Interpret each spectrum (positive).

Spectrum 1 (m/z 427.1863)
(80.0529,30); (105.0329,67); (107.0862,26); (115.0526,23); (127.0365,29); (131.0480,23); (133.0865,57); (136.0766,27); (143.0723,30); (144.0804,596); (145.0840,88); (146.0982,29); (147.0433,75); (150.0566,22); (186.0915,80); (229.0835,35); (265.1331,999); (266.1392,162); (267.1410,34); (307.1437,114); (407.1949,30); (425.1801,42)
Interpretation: Ion C23H27N2O6+, likely [M+H]+ of C23H26N2O6; structure open. RT 3.1 min.
Possible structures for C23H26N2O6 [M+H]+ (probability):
- O=C(NCCc1cn(C2OC(CO)C(O)C(O)C2O)c2ccccc12)c1ccccc1 (in silico): 0.23
- something else: 0.77
Fragment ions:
- m/z 105.0329 C7H5O+
- m/z 144.0804 C10H10N+
- m/z 147.0433 C9H7O2+
- m/z 265.1331 C17H17N2O+
- m/z 307.1437 C19H19N2O2+

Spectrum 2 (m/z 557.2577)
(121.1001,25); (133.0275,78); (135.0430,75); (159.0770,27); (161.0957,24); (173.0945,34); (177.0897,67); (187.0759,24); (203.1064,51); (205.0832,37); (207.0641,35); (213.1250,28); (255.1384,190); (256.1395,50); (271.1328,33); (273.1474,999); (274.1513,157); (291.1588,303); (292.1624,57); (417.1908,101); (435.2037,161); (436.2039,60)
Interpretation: Ion C27H41O12+, likely [M+H]+ of C27H40O12; structure open. RT 3.5 min.
Fragment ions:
- m/z 133.0275 C8H5O2+
- m/z 135.0430 C8H7O2+
- m/z 177.0897 C11H13O2+
- m/z 203.1064 C13H15O2+
- m/z 273.1474 C17H21O3+
- m/z 291.1588 C17H23O4+

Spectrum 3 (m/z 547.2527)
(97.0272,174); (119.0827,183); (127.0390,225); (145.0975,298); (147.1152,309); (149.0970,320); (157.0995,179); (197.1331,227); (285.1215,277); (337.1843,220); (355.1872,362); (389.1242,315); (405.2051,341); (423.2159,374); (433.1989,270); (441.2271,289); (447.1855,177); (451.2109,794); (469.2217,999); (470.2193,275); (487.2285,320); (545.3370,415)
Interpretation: The ion is C29H39O10+. RT 3.6 min.
Fragment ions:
- m/z 97.0272 C5H5O2+
- m/z 127.0390 C6H7O3+
- m/z 337.1843 C15H29O8+
- m/z 355.1872 C22H27O4+
- m/z 405.2051 C26H29O4+
- m/z 423.2159 C26H31O5+
- m/z 433.1989 C27H29O5+
- m/z 441.2271 C26H33O6+
- m/z 451.2109 C27H31O6+
- m/z 469.2217 C27H33O7+
- m/z 487.2285 C27H35O8+

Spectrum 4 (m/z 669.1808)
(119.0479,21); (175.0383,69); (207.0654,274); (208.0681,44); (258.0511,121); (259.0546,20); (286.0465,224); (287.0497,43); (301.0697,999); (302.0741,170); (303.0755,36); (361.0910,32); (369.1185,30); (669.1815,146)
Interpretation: Ion C33H33O15+, likely [M+H]+ of C33H32O15; structure open. Likely class: Flavonoids. RT 3.7 min.
Possible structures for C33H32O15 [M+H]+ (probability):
- COc1cc(-c2cc(=O)c3c(O)cc(OC4OC(COC(=O)C=Cc5cc(OC)c(O)c(OC)c5)C(O)C(O)C4O)cc3o2)ccc1O (in silico): 0.15
- COc1cc(C=CC(=O)OCC2OC(Oc3cc4oc(-c5ccc(O)cc5)cc(=O)c4c(O)c3OC)C(O)C(O)C2O)cc(OC)c1O: 0.05
- COc1cc(C=CC(=O)OCC2OC(Oc3cc(OC)c4c(=O)cc(-c5ccc(O)c(O)c5)oc4c3)C(O)C(O)C2O)cc(OC)c1O (in silico): 0.04
- something else: 0.76
Fragment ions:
- m/z 175.0383 C10H7O3+
- m/z 207.0654 C11H11O4+
- m/z 258.0511 C14H10O5+•
- m/z 286.0465 C15H10O6+•
- m/z 301.0697 C16H13O6+
- m/z 669.1815 C33H33O15+ precursor

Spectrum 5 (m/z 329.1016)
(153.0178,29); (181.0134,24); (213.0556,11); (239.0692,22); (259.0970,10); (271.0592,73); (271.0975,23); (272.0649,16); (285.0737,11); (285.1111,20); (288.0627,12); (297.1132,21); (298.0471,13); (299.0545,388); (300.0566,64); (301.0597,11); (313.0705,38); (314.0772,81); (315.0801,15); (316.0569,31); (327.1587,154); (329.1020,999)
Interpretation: Ion C18H17O6+, likely [M+H]+ of C18H16O6; structure open. Likely class: Flavonoids. RT 3.8 min.
Possible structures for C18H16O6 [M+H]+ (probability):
- COc1cc(OC)c2c(=O)cc(-c3ccc(O)cc3)oc2c1OC (in silico): 0.08
- 4'-Hydroxy-5,6,7-trimethoxyflavone, COc1cc2oc(-c3ccc(O)cc3)cc(=O)c2c(OC)c1OC: 0.04
- something else: 0.88
Fragment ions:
- m/z 153.0178 C7H5O4+
- m/z 239.0692 C15H11O3+
- m/z 271.0592 C15H11O5+
- m/z 285.1111 C17H17O4+
- m/z 299.0545 C16H11O6+
- m/z 313.0705 C17H13O6+
- m/z 314.0772 C17H14O6+•
- m/z 329.1020 C18H17O6+ precursor

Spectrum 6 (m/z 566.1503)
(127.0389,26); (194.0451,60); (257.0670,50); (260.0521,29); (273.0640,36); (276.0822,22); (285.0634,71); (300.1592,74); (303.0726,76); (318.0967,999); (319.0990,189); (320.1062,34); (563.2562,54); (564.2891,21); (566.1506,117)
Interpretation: Ion formula probably C25H28NO14+. RT 4.0 min.
Fragment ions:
- m/z 300.1592 C18H22NO3+
- m/z 318.0967 C16H16NO6+
- m/z 566.1506 C25H28NO14+ precursor

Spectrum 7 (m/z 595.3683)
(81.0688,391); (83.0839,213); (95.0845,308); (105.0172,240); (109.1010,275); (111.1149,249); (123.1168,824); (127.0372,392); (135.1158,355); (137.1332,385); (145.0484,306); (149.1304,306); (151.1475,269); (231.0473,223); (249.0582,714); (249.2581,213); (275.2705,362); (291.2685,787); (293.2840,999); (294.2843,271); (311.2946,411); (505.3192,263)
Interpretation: Ion C29H55O12+, likely [M+H]+ of C29H54O12; structure open. RT 4.1 min.
Fragment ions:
- m/z 81.0688 C6H9+
- m/z 95.0845 C7H11+
- m/z 105.0172 C3H5O4+
- m/z 109.1010 C8H13+
- m/z 123.1168 C9H15+
- m/z 135.1158 C10H15+
- m/z 145.0484 C6H9O4+
- m/z 151.1475 C11H19+
- m/z 249.0582 C9H13O8+
- m/z 291.2685 C20H35O+
- m/z 293.2840 C20H37O+
- m/z 311.2946 C20H39O2+

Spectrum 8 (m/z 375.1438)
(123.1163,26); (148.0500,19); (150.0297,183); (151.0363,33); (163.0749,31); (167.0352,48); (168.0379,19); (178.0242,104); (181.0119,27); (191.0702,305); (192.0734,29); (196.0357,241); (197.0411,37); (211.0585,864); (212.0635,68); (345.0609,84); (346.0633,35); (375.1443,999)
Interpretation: Ion C20H23O7+, likely [M+H]+ of C20H22O7; structure open. RT 4.2 min.
Fragment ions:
- m/z 150.0297 C8H6O3+•
- m/z 191.0702 C11H11O3+
- m/z 196.0357 C9H8O5+•
- m/z 211.0585 C10H11O5+
- m/z 375.1443 C20H23O7+ precursor

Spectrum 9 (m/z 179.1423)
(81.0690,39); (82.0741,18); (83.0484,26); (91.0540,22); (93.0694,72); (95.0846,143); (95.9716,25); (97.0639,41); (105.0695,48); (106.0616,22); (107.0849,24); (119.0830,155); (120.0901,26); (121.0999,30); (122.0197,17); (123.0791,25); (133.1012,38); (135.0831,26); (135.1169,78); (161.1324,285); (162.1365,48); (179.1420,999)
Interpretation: The ion is C12H19O+. Possibly formed in the source. RT 4.3 min.
Fragment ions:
- m/z 81.0690 C6H9+
- m/z 83.0484 C5H7O+
- m/z 91.0540 C7H7+
- m/z 93.0694 C7H9+
- m/z 95.0846 C7H11+
- m/z 97.0639 C6H9O+
- m/z 105.0695 C8H9+
- m/z 107.0849 C8H11+
- m/z 121.0999 C9H13+
- m/z 123.0791 C8H11O+
- m/z 133.1012 C10H13+
- m/z 135.1169 C10H15+
- m/z 161.1324 C12H17+
- m/z 179.1420 C12H19O+ precursor

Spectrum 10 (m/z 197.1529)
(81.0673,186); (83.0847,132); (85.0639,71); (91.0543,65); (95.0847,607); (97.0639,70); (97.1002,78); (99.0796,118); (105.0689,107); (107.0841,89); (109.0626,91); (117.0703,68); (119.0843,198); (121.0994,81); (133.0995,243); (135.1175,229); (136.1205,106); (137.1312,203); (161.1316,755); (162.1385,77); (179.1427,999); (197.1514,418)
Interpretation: The ion is C12H21O2+. RT 4.3 min.
Fragment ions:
- m/z 83.0847 C6H11+
- m/z 85.0639 C5H9O+
- m/z 91.0543 C7H7+
- m/z 95.0847 C7H11+
- m/z 97.0639 C6H9O+
- m/z 97.1002 C7H13+
- m/z 99.0796 C6H11O+
- m/z 105.0689 C8H9+
- m/z 117.0703 C9H9+
- m/z 119.0843 C9H11+
- m/z 137.1312 C10H17+
- m/z 161.1316 C12H17+
- m/z 179.1427 C12H19O+
- m/z 197.1514 C12H21O2+ precursor

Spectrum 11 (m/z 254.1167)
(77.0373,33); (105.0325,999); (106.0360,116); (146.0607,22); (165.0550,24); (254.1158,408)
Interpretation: The ion is C16H16NO2+. RT 4.4 min.
Fragment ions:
- m/z 105.0325 C7H5O+
- m/z 254.1158 C16H16NO2+ precursor

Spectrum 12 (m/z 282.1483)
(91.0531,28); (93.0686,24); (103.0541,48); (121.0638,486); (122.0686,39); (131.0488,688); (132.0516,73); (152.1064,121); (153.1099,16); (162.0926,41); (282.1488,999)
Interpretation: Ion C18H20NO2+, likely [M+H]+ of C18H19NO2; structure open. Likely class: Cinnamic acids and derivatives. RT 4.5 min.
Possible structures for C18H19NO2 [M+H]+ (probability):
- CN(CCc1ccc(O)cc1)C(=O)C=Cc1ccccc1 (in silico): 0.20
- something else: 0.80
Fragment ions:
- m/z 91.0531 C7H7+
- m/z 103.0541 C8H7+
- m/z 121.0638 C8H9O+
- m/z 131.0488 C9H7O+
- m/z 152.1064 C9H14NO+
- m/z 282.1488 C18H20NO2+ precursor

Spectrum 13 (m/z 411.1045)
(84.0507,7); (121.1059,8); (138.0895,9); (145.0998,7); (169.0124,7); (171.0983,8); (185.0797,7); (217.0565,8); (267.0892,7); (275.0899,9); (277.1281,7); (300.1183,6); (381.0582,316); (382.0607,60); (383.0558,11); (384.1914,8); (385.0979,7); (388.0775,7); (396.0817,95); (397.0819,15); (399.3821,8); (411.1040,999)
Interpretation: Ion C20H20NaO8+, likely [M+Na]+ of C20H20O8; structure open. Likely class: Flavonoids. RT 4.6 min.
Fragment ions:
- m/z 381.0582 C18H14NaO8+
- m/z 396.0817 C19H17NaO8+•
- m/z 411.1040 C20H20NaO8+ precursor

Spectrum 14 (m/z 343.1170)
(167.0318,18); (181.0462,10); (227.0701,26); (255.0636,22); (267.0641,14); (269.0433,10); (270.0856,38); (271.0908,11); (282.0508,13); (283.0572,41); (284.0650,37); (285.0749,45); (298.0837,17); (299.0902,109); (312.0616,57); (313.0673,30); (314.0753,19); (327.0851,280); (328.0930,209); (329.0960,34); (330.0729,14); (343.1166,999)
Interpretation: Level 3: C19H18O6 | [M+H]+ | 5,7,3',4'-Tetramethoxyflavone or isomer | COc1cc(OC)c2c(=O)cc(-c3ccc(OC)c(OC)c3)oc2c1. Compound class: Phenylpropanoids and polyketides > Flavonoids. RT 4.8 min.
Fragment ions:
- m/z 227.0701 C14H11O3+
- m/z 255.0636 C15H11O4+
- m/z 267.0641 C16H11O4+
- m/z 269.0433 C15H9O5+
- m/z 285.0749 C16H13O5+
- m/z 299.0902 C17H15O5+
- m/z 327.0851 C18H15O6+
- m/z 328.0930 C18H16O6+•
- m/z 343.1166 C19H19O6+ precursor

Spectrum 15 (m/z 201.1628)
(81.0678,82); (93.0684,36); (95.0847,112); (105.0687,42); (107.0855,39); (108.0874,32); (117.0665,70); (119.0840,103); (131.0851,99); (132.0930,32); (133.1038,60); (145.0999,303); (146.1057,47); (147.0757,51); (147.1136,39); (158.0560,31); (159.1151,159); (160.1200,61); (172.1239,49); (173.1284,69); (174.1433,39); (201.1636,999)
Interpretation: The ion is C15H21+. RT 5.7 min.
Fragment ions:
- m/z 95.0847 C7H11+
- m/z 105.0687 C8H9+
- m/z 107.0855 C8H11+
- m/z 131.0851 C10H11+
- m/z 132.0930 C10H12+•
- m/z 145.0999 C11H13+
- m/z 159.1151 C12H15+
- m/z 172.1239 C13H16+•
- m/z 201.1636 C15H21+ precursor

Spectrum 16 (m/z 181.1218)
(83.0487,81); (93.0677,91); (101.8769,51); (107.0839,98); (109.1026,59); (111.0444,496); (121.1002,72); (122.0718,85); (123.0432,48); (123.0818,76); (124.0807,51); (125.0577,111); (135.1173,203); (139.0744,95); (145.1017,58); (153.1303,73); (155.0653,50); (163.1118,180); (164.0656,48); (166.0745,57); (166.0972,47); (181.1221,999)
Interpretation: The ion is C11H17O2+. RT 6.7 min.
Possible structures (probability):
- Dihydroactinidiolide, CC1(C)CCCC2(C)OC(=O)C=C12 as [M+H]+: 0.11
- 3-hexylidene-4-hydroxy-5-methyloxolan-2-one, CCCCCC=C1C(=O)OC(C)C1O as [M+H-H2O]+: 0.04
- something else: 0.85
Fragment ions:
- m/z 83.0487 C5H7O+
- m/z 111.0444 C6H7O2+
- m/z 121.1002 C9H13+
- m/z 122.0718 C8H10O+•
- m/z 123.0432 C7H7O2+
- m/z 139.0744 C8H11O2+
- m/z 163.1118 C11H15O+
- m/z 181.1221 C11H17O2+ precursor

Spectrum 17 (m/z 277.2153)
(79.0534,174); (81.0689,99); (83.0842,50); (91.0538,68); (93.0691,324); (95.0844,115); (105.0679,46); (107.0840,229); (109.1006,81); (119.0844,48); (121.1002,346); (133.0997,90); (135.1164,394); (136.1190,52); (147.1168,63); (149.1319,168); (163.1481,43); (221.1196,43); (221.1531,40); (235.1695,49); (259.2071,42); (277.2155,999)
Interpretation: The ion is C18H29O2+. RT 6.8 min.
Fragment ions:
- m/z 79.0534 C6H7+
- m/z 81.0689 C6H9+
- m/z 83.0842 C6H11+
- m/z 91.0538 C7H7+
- m/z 93.0691 C7H9+
- m/z 95.0844 C7H11+
- m/z 109.1006 C8H13+
- m/z 119.0844 C9H11+
- m/z 121.1002 C9H13+
- m/z 133.0997 C10H13+
- m/z 135.1164 C10H15+
- m/z 147.1168 C11H15+
- m/z 149.1319 C11H17+
- m/z 163.1481 C12H19+
- m/z 221.1531 C14H21O2+
- m/z 235.1695 C15H23O2+
- m/z 277.2155 C18H29O2+ precursor

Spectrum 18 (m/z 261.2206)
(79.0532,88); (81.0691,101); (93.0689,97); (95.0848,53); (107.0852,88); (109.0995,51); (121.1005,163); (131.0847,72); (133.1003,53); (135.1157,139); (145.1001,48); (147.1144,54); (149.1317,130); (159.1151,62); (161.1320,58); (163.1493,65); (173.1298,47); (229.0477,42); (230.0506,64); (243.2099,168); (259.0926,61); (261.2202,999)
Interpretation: The ion is C18H29O+. Likely class: Fatty Acyls. Possibly formed in the source. RT 6.8 min.
Fragment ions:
- m/z 79.0532 C6H7+
- m/z 81.0691 C6H9+
- m/z 93.0689 C7H9+
- m/z 95.0848 C7H11+
- m/z 107.0852 C8H11+
- m/z 121.1005 C9H13+
- m/z 131.0847 C10H11+
- m/z 133.1003 C10H13+
- m/z 135.1157 C10H15+
- m/z 145.1001 C11H13+
- m/z 149.1317 C11H17+
- m/z 159.1151 C12H15+
- m/z 161.1320 C12H17+
- m/z 243.2099 C18H27+
- m/z 261.2202 C18H29O+ precursor

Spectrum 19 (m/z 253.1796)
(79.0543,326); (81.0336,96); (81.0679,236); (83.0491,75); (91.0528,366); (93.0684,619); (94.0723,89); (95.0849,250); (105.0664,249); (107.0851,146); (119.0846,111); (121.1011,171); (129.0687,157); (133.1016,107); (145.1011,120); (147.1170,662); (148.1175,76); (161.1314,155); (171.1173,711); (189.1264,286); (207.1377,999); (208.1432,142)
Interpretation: The ion is C15H25O3+. RT 7.0 min.
Fragment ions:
- m/z 79.0543 C6H7+
- m/z 81.0336 C5H5O+
- m/z 83.0491 C5H7O+
- m/z 95.0849 C7H11+
- m/z 107.0851 C8H11+
- m/z 119.0846 C9H11+
- m/z 121.1011 C9H13+
- m/z 129.0687 C10H9+
- m/z 147.1170 C11H15+
- m/z 161.1314 C12H17+
- m/z 189.1264 C13H17O+
- m/z 207.1377 C13H19O2+

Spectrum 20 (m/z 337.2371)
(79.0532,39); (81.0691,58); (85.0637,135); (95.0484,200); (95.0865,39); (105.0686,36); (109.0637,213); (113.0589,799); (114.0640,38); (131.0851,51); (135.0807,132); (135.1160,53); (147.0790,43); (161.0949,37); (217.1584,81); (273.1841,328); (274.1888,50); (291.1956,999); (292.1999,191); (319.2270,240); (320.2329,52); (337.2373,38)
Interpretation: The ion is C20H33O4+. Likely class: Fatty Acyls. RT 7.1 min.
Fragment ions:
- m/z 81.0691 C6H9+
- m/z 85.0637 C5H9O+
- m/z 95.0484 C6H7O+
- m/z 109.0637 C7H9O+
- m/z 113.0589 C6H9O2+
- m/z 131.0851 C10H11+
- m/z 135.0807 C9H11O+
- m/z 135.1160 C10H15+
- m/z 147.0790 C10H11O+
- m/z 217.1584 C15H21O+
- m/z 273.1841 C18H25O2+
- m/z 291.1956 C18H27O3+
- m/z 319.2270 C20H31O3+
- m/z 337.2373 C20H33O4+ precursor

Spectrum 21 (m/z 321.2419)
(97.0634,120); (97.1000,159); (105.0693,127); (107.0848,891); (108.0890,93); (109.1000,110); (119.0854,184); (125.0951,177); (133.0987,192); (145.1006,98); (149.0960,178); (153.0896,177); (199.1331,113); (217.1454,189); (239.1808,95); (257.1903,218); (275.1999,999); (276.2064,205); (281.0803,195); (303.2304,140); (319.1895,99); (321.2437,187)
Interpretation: The ion is C20H33O3+. RT 7.1 min.
Fragment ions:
- m/z 97.1000 C7H13+
- m/z 105.0693 C8H9+
- m/z 107.0848 C8H11+
- m/z 109.1000 C8H13+
- m/z 119.0854 C9H11+
- m/z 125.0951 C8H13O+
- m/z 145.1006 C11H13+
- m/z 149.0960 C10H13O+
- m/z 153.0896 C9H13O2+
- m/z 275.1999 C18H27O2+
- m/z 276.2064 C18H28O2+•
- m/z 303.2304 C20H31O2+
- m/z 321.2437 C20H33O3+ precursor

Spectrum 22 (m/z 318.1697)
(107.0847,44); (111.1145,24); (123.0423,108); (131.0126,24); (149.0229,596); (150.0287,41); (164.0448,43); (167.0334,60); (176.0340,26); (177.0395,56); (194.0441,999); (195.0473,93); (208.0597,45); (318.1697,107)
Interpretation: The ion is C18H24NO4+. RT 7.1 min.
Fragment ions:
- m/z 107.0847 C8H11+
- m/z 149.0229 C8H5O3+
- m/z 167.0334 C8H7O4+
- m/z 194.0441 C9H8NO4+
- m/z 208.0597 C10H10NO4+
- m/z 318.1697 C18H24NO4+ precursor

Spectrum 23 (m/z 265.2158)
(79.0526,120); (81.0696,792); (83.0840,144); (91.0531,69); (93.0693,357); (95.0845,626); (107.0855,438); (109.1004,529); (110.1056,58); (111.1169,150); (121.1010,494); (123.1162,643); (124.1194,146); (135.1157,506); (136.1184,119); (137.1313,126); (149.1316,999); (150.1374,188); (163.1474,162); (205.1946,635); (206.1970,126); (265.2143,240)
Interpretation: The ion is C17H29O2+. RT 7.1 min.
Fragment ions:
- m/z 81.0696 C6H9+
- m/z 91.0531 C7H7+
- m/z 93.0693 C7H9+
- m/z 95.0845 C7H11+
- m/z 107.0855 C8H11+
- m/z 109.1004 C8H13+
- m/z 111.1169 C8H15+
- m/z 121.1010 C9H13+
- m/z 123.1162 C9H15+
- m/z 135.1157 C10H15+
- m/z 137.1313 C10H17+
- m/z 149.1316 C11H17+
- m/z 163.1474 C12H19+
- m/z 205.1946 C15H25+
- m/z 265.2143 C17H29O2+ precursor

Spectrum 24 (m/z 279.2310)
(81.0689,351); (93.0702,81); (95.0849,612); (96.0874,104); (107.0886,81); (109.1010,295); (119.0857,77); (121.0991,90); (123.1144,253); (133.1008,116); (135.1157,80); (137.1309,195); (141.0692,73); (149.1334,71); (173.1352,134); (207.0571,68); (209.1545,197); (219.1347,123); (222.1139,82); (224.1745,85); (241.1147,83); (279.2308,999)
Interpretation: The ion is C18H31O2+. RT 7.2 min.
Fragment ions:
- m/z 81.0689 C6H9+
- m/z 93.0702 C7H9+
- m/z 95.0849 C7H11+
- m/z 109.1010 C8H13+
- m/z 119.0857 C9H11+
- m/z 133.1008 C10H13+
- m/z 135.1157 C10H15+
- m/z 279.2308 C18H31O2+ precursor

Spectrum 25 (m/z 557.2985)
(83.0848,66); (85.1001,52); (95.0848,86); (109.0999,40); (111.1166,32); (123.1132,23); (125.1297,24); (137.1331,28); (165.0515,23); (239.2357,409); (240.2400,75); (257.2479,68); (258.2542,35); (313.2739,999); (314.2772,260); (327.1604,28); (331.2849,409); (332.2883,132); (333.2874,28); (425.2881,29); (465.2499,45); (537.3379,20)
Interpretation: Ion C25H49O11S+, likely [M+H]+ of C25H48O11S; structure open. RT 7.2 min.
Fragment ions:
- m/z 83.0848 C6H11+
- m/z 85.1001 C6H13+
- m/z 95.0848 C7H11+
- m/z 239.2357 C16H31O+
- m/z 313.2739 C19H37O3+
- m/z 465.2499 C22H41O8S+

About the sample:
Source: Citrus sinensis
Mass spectrometer: maXis 4G
Preparation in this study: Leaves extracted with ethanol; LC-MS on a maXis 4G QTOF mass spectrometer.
Method: maXis 4G LC-MS
Extract: ethanol
Material: leaf
Dataset: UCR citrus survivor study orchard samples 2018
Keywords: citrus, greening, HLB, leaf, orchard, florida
